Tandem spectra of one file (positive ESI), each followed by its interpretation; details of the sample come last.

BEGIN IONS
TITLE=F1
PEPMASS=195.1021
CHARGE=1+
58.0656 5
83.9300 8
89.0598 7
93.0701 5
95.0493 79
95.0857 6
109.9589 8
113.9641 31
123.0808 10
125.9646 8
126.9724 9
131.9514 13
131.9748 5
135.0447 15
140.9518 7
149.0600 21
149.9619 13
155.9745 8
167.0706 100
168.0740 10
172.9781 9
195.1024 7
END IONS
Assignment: Main product ions: 167.0706 C9H11O3+, 149.0600 C9H9O2+, 95.0493 C6H7O+. Ion C11H15O3+, likely [M+H]+ of C11H14O3; structure open. Confidence 0.97. Retention 292 s.
Chance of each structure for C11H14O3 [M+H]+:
- Ethyl 4-ethoxybenzoate, CCOC(=O)c1ccc(OCC)cc1 0.41
- not listed 0.59

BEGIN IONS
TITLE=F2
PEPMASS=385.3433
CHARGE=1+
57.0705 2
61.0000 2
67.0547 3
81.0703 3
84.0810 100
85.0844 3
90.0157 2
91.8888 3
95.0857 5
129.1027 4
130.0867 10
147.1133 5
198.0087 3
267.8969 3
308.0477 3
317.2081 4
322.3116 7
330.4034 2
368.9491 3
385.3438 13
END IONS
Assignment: Main product ions: 322.3116 C21H40NO+, 130.0867 C6H12NO2+, 95.0857 C7H11+, 84.0810 C5H10N+. Ion C22H45N2O3+, likely [M+H]+ of C22H44N2O3; structure open. Confidence 0.96. Retention 313 s.
Chance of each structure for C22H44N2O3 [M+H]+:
- 2-amino-6-(hexadecanoylamino)hexanoic acid, CCCCCCCCCCCCCCCC(=O)NCCCCC(N)C(=O)O 0.18
- Lys-C16:0, CCCCCCCCCCCCCCCC(=O)NC(CCCCN)C(=O)O 0.12
- not listed 0.70

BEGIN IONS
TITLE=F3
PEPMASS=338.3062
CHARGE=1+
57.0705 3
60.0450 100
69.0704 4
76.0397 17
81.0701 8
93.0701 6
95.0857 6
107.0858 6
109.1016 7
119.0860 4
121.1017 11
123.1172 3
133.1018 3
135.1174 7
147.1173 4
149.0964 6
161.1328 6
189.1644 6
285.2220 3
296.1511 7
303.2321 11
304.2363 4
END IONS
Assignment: Assigned ions: 121.1017 C9H13+, 81.0701 C6H9+, 76.0397 C2H6NO2+, 60.0450 C2H6NO+. The ion is C21H40NO2+. Confidence 0.99. Retention 317 s.

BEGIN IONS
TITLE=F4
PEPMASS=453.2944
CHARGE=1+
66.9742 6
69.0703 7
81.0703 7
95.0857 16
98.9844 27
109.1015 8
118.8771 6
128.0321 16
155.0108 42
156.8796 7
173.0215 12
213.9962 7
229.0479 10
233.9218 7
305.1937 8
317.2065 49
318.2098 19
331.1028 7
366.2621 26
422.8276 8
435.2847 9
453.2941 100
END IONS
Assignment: Fragments: 435.2847 C22H40N2NaO5+, 366.2621 C19H37NNaO4+, 317.2065 C13H30N2NaO5+, 128.0321 C3H7NNaO3+, 109.1015 C8H13+, 95.0857 C7H11+. Ion C22H42N2NaO6+, likely [M+Na]+ of C22H42N2O6; structure open. Confidence 0.93. Retention 324 s.
Chance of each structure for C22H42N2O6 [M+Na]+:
- N-3-hydroxy-13-methyl-hexadecanoyl glycyl-serine, CC(C)CCCCCCCCCCCC(O)CC(=O)NCC(=O)NC(CO)C(=O)O 0.05
- CCCCCCCCCCCCCCCC(=O)NC(CO)C(=O)NC(CO)C(=O)O (in silico) 0.04
- CCCC(C)CCCCCCCCCC(O)CC(=O)NCC(=O)NC(CO)C(=O)O 0.03
- not listed 0.88

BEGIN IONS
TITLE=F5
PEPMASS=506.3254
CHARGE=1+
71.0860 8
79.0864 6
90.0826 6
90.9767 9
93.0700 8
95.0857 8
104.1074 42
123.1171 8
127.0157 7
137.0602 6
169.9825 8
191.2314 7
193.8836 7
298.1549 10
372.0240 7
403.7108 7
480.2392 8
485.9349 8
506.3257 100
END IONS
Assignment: Ion C30H45NNaO4+, likely [M+Na]+ of C30H45NO4; structure open. Likely class: Steroids and steroid derivatives. Another ion of the same compound would help confirm this. Confidence 0.92. Retention 329 s.

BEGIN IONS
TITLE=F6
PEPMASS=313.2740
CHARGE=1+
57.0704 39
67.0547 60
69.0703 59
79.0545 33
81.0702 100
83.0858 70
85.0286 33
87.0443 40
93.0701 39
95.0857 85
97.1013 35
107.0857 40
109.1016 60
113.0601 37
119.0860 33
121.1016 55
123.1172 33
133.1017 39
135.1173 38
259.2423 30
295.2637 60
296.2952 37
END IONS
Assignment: Fragments: 95.0857 C7H11+, 83.0858 C6H11+, 81.0702 C6H9+. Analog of FA 18:1;O2; mass difference -1.9793, +CH2 -O. (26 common, 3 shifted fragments) Likely C19H36O3, observed as [M+H]+. The link is tentative. Retention 336 s.

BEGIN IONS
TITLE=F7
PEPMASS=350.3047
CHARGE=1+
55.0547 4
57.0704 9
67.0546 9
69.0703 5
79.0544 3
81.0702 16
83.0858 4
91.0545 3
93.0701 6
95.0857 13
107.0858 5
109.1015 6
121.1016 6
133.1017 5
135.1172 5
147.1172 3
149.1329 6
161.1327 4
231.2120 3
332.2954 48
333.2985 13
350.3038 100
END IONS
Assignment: Main product ions: 332.2954 C22H38NO+, 95.0857 C7H11+, 81.0702 C6H9+. The ion is best explained as C22H40NO2+. Retention 337 s.

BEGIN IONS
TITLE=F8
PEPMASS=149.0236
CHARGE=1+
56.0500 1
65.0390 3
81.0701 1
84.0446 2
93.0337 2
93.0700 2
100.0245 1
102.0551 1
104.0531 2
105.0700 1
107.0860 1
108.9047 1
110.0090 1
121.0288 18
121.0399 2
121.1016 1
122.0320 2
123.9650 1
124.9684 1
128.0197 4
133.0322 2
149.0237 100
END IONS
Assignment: Main product ions: 121.0288 C7H5O2+, 93.0337 C6H5O+, 65.0390 C5H5+. The ion is C8H5O3+. Confidence 1.00. Retention 343 s.

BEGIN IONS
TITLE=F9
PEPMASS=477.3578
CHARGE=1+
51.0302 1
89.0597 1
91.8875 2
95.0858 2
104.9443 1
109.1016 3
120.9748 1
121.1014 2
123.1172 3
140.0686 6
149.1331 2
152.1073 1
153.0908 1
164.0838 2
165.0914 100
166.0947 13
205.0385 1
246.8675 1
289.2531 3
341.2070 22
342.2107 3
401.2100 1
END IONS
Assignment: Ion C29H49O5+, likely [M+H]+ of C29H48O5; structure open. Confidence 0.94. Retention 351 s.
Chance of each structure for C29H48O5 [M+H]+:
- Cc1c(C)c2c(c(C)c1O)CCC(C)(CCCC(C)CCCC(C)(O)CCCC(C)C(=O)O)O2 (in silico) 0.15
- CC1=C(C)C(=O)C(CCC(C)(O)CCCC(C)CCCC(C)CCCC(C)C(=O)O)=C(C)C1=O 0.07
- not listed 0.78

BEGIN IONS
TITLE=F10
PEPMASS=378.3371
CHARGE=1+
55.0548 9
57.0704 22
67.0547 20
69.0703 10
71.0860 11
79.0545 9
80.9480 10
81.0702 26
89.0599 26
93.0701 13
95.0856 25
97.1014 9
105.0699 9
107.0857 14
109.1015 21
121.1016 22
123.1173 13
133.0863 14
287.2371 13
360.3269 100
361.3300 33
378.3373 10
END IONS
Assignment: Peaks explained: 360.3269 C24H42NO+, 95.0856 C7H11+, 81.0702 C6H9+. The ion is C24H44NO2+. Confidence 1.00. Retention 363 s.

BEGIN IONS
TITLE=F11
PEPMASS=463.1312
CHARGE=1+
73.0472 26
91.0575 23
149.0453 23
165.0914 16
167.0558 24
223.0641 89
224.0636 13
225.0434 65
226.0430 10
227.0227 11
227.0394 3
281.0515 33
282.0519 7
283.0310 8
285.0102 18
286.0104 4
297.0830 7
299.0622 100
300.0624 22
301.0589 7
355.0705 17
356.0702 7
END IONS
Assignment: [M+H-2H2O]+ of C23H25F3N2O5S; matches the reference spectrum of CC1CN(c2ccc(OC(F)(F)F)cc2)CC(C)N1S(=O)(=O)c1cccc2c1CC(C(=O)O)C2. Retention 381 s.

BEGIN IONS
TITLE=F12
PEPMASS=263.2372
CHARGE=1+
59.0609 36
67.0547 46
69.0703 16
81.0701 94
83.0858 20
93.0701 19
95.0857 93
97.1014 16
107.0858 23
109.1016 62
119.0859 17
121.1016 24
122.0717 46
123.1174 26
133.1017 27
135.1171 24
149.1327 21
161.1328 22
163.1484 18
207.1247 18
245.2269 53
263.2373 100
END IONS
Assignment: Fragments: 245.2269 C18H29+, 133.1017 C10H13+, 109.1016 C8H13+, 95.0857 C7H11+, 81.0701 C6H9+, 67.0547 C5H7+. The ion is C18H31O+. Confidence 1.00. Retention 399 s.

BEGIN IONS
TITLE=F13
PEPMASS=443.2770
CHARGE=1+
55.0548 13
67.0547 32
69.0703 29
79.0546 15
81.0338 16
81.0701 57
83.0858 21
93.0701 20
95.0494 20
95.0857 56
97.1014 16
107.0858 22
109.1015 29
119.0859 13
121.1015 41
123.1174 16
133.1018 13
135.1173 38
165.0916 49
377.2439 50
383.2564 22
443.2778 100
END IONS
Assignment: Ion C25H40NaO5+, likely [M+Na]+ of C25H40O5; structure open. Confidence 0.96. Retention 416 s.

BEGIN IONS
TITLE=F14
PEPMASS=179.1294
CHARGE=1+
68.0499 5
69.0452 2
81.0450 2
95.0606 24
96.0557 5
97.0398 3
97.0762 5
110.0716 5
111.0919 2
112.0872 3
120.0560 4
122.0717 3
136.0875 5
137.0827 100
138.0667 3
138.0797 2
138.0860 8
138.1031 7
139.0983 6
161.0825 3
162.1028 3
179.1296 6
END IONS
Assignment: The ion is C9H15N4+. Confidence 1.00. Retention 422 s.

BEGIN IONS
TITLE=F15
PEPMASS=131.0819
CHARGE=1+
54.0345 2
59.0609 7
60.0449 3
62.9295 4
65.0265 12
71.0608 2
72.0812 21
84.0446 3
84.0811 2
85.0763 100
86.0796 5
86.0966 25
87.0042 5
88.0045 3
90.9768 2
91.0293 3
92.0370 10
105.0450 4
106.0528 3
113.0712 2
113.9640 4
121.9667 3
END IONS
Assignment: Assigned ions: 85.0763 C4H9N2+, 72.0812 C4H10N+, 59.0609 C2H7N2+. Ion C5H11N2O2+, likely [M+H]+ of C5H10N2O2; structure open. Confidence 0.90. Retention 441 s.

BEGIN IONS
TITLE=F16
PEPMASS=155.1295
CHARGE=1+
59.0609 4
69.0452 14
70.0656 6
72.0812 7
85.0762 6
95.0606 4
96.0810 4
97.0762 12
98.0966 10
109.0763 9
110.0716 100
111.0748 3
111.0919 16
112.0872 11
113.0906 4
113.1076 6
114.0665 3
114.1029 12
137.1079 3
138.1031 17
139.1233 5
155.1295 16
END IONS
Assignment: Peaks explained: 138.1031 C7H12N3+, 111.0919 C6H11N2+, 110.0716 C5H8N3+. The ion is C7H15N4+. Confidence 1.00. Retention 464 s.

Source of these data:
Organism or sample type: Homo sapiens
MS platform: Q Exactive
Run details: treatment: omnivore diet; extract: methanol-water (1:1); material form: aqueous; material: feces; method: Q Exactive, C18 reverse phase, positive mode
Study: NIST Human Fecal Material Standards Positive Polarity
